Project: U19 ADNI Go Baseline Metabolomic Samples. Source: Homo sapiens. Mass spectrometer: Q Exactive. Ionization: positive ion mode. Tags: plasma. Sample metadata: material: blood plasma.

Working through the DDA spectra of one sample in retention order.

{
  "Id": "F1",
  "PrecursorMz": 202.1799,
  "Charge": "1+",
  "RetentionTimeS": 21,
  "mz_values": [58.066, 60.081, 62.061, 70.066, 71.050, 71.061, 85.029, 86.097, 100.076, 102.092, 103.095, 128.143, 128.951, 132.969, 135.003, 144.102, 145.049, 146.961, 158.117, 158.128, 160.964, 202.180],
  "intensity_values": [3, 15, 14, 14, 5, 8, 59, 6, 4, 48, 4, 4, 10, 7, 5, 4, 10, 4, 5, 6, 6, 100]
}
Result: Ion formula C11H24NO2+; adduct and structure open.

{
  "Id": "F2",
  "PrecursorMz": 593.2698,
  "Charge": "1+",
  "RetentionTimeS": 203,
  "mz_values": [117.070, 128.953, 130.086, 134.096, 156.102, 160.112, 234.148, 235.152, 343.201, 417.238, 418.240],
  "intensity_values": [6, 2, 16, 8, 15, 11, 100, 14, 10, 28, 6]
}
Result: C29H41N2O11+; most likely C29H40N2O11 as [M+H]+. No structure assigned. Likely class: Carboxylic acids and derivatives.
Chance of each structure for C29H40N2O11 [M+H]+: CCOC(=O)C(CCc1ccccc1)NC(C)C(=O)N1C(C(=O)OC2OC(C(=O)O)C(O)C(O)C2O)CC2CCCC21 0.48; CCOC(=O)C(CCc1ccccc1)NC(C)C(=O)N1C2CCC(CC2)C1C(=O)OC1OC(C(=O)O)C(O)C(O)C1O (in silico) 0.04; not listed 0.48

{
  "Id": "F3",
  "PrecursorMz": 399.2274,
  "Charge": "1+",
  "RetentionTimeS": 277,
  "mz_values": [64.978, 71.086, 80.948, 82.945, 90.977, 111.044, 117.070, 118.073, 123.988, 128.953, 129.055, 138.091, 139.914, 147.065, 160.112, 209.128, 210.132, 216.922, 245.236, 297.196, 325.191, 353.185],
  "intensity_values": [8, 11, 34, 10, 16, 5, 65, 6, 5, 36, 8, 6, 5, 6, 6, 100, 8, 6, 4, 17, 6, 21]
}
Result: Ion formula C23H31N2O4+; adduct and structure open. Likely class: Carboxylic acids and derivatives.
Chance of each structure: ramipril, CCOC(=O)C(CCc1ccccc1)NC(C)C(=O)N1C(C(=O)O)CC2CCCC21 as [M+H-H2O]+ 0.30; ramipril dioxopiperazine, CCOC(=O)C(CCc1ccccc1)N1C(=O)C2CC3CCCC3N2C(=O)C1C as [M+H]+ 0.11; Zabicipril, CCOC(=O)C(CCc1ccccc1)NC(C)C(=O)N1C2CCC(CC2)C1C(=O)O as [M+H-H2O]+ 0.04; not listed 0.55

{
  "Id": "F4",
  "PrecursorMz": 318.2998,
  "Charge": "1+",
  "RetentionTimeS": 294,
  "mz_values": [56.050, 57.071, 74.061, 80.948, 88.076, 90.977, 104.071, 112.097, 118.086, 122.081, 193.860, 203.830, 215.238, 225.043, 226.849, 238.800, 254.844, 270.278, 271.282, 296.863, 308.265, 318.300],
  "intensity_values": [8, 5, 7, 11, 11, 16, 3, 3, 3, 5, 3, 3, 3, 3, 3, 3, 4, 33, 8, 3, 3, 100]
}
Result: Ion formula C18H40NO3+; adduct and structure open.

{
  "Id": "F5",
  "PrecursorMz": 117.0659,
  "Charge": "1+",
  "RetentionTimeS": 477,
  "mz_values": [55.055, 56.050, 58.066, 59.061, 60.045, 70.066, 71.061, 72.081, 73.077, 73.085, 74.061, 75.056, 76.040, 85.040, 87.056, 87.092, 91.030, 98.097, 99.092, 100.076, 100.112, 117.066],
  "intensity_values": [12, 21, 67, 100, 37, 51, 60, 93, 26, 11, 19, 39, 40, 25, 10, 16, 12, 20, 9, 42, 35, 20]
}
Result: Ion formula C4H9N2O2+; adduct and structure open.
